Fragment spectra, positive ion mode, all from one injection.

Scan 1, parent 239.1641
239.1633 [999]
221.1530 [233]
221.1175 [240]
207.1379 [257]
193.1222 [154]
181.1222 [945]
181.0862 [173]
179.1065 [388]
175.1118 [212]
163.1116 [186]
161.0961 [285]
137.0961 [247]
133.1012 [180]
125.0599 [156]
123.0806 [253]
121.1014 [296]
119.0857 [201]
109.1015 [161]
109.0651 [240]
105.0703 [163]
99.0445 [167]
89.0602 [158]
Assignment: Composition C14H23O3+; not identified further. Eluted at 5.3 min.
Assigned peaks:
- 99.0445 C5H7O2+ (loss of C9H16O)
- 105.0703 C8H9+ (loss of C6H14O3)
- 109.0651 C7H9O+ (loss of C7H14O2)
- 109.1015 C8H13+ (loss of C6H10O3)
- 119.0857 C9H11+ (loss of C5H12O3)
- 125.0599 C7H9O2+ (loss of C7H14O)
- 137.0961 C9H13O+ (loss of C5H10O2)
- 161.0961 C11H13O+ (loss of C3H10O2)
- 163.1116 C11H15O+ (loss of C3H8O2)
- 175.1118 C12H15O+ (loss of C2H8O2)
- 179.1065 C11H15O2+ (loss of C3H8O)
- 181.0862 C10H13O3+ (loss of C4H10)
- 181.1222 C11H17O2+ (loss of C3H6O)
- 193.1222 C12H17O2+ (loss of C2H6O)
- 207.1379 C13H19O2+ (loss of CH4O)
- 221.1530 C14H21O2+ (loss of H2O)
- 239.1633 C14H23O3+ precursor

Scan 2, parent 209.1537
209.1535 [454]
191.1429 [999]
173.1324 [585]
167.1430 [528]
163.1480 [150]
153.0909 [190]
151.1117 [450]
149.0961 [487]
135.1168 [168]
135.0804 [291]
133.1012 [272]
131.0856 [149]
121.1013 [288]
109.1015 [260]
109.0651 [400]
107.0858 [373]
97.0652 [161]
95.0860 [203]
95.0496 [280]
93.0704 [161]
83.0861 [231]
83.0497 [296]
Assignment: Composition C13H21O2+; not identified further. Eluted at 5.5 min.
Assigned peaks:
- 83.0497 C5H7O+ (loss of C8H14O)
- 83.0861 C6H11+ (loss of C7H10O2)
- 93.0704 C7H9+ (loss of C6H12O2)
- 95.0496 C6H7O+ (loss of C7H14O)
- 95.0860 C7H11+ (loss of C6H10O2)
- 97.0652 C6H9O+ (loss of C7H12O)
- 107.0858 C8H11+ (loss of C5H10O2)
- 109.0651 C7H9O+ (loss of C6H12O)
- 109.1015 C8H13+ (loss of C5H8O2)
- 131.0856 C10H11+ (loss of C3H10O2)
- 135.0804 C9H11O+ (loss of C4H10O)
- 135.1168 C10H15+ (loss of C3H6O2)
- 149.0961 C10H13O+ (loss of C3H8O)
- 151.1117 C10H15O+ (loss of C3H6O)
- 153.0909 C9H13O2+ (loss of C4H8)
- 163.1480 C12H19+ (loss of CH2O2)
- 167.1430 C11H19O+ (loss of C2H2O)
- 173.1324 C13H17+ (loss of 2 H2O)
- 191.1429 C13H19O+ (loss of H2O)
- 209.1535 C13H21O2+ precursor

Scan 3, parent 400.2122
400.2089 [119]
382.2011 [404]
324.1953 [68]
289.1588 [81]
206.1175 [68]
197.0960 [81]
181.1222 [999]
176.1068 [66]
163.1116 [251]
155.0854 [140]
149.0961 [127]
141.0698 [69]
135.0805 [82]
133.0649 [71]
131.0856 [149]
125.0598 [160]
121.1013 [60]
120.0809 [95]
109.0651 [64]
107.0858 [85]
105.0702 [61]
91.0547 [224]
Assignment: Ion formula probably C23H30NO5+. Eluted at 5.4 min.
Assigned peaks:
- 91.0547 C7H7+
- 105.0702 C8H9+
- 107.0858 C8H11+
- 109.0651 C7H9O+
- 120.0809 C8H10N+
- 125.0598 C7H9O2+
- 131.0856 C10H11+
- 133.0649 C9H9O+
- 135.0805 C9H11O+
- 141.0698 C11H9+
- 149.0961 C10H13O+
- 155.0854 C12H11+
- 163.1116 C11H15O+
- 176.1068 C11H14NO+
- 181.1222 C11H17O2+
- 197.0960 C14H13O+
- 206.1175 C12H16NO2+ (loss of C11H14O3)
- 289.1588 C21H21O+ (loss of C2H9NO4)
- 324.1953 C21H26NO2+ (loss of C2H4O3)
- 382.2011 C23H28NO4+ (loss of H2O)
- 400.2089 C23H30NO5+ precursor

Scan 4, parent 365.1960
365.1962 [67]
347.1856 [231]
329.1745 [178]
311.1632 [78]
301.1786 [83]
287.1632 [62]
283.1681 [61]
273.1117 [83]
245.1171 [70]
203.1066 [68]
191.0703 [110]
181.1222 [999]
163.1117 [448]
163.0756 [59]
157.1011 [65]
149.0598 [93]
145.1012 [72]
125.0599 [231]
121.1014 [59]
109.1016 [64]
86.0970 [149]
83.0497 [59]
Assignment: Ion C20H29O6+; neutral C20H28O6, RDBE 7; structure open. Eluted at 5.4 min.
Assigned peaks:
- 83.0497 C5H7O+
- 109.1016 C8H13+
- 125.0599 C7H9O2+
- 145.1012 C11H13+
- 149.0598 C9H9O2+
- 157.1011 C12H13+
- 163.0756 C10H11O2+
- 163.1117 C11H15O+
- 181.1222 C11H17O2+ (loss of C9H12O4)
- 191.0703 C11H11O3+ (loss of C9H18O3)
- 203.1066 C13H15O2+ (loss of C7H14O4)
- 245.1171 C15H17O3+ (loss of C5H12O3)
- 329.1745 C20H25O4+ (loss of 2 H2O)
- 347.1856 C20H27O5+ (loss of H2O)
- 365.1962 C20H29O6+ precursor

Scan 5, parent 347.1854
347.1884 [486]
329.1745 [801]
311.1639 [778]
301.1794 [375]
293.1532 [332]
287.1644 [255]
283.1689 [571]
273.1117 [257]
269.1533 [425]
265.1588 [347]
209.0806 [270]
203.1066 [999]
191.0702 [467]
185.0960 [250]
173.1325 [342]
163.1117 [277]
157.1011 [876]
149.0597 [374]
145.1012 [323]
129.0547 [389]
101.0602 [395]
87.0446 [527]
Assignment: The ion is best explained as C20H27O5+. Co-elutes with scan 4, which gives this ion as a fragment: possibly formed in the source. Eluted at 5.4 min.
Assigned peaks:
- 87.0446 C4H7O2+
- 101.0602 C5H9O2+
- 129.0547 C6H9O3+
- 145.1012 C11H13+
- 149.0597 C9H9O2+ (loss of C11H18O3)
- 157.1011 C12H13+ (loss of C8H14O5)
- 163.1117 C11H15O+ (loss of C9H12O4)
- 173.1325 C13H17+ (loss of C7H10O5)
- 185.0960 C13H13O+ (loss of C7H14O4)
- 191.0702 C11H11O3+ (loss of C9H16O2)
- 203.1066 C13H15O2+ (loss of C7H12O3)
- 209.0806 C11H13O4+ (loss of C9H14O)
- 265.1588 C19H21O+ (loss of CH6O4)
- 269.1533 C18H21O2+ (loss of C2H6O3)
- 273.1117 C16H17O4+ (loss of C4H10O)
- 283.1689 C19H23O2+ (loss of CH2O2 + H2O)
- 287.1644 C18H23O3+ (loss of C2H4O2)
- 293.1532 C20H21O2+ (loss of 3 H2O)
- 301.1794 C19H25O3+ (loss of CH2O2)
- 311.1639 C20H23O3+ (loss of 2 H2O)
- 329.1745 C20H25O4+ (loss of H2O)
- 347.1884 C20H27O5+ precursor

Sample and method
Source given for the study: environmental samples
Instrument: Q Exactive
Method: positive mode
Extract: PPL solid-phase extraction
Material: seawater dissolved organic matter
Project: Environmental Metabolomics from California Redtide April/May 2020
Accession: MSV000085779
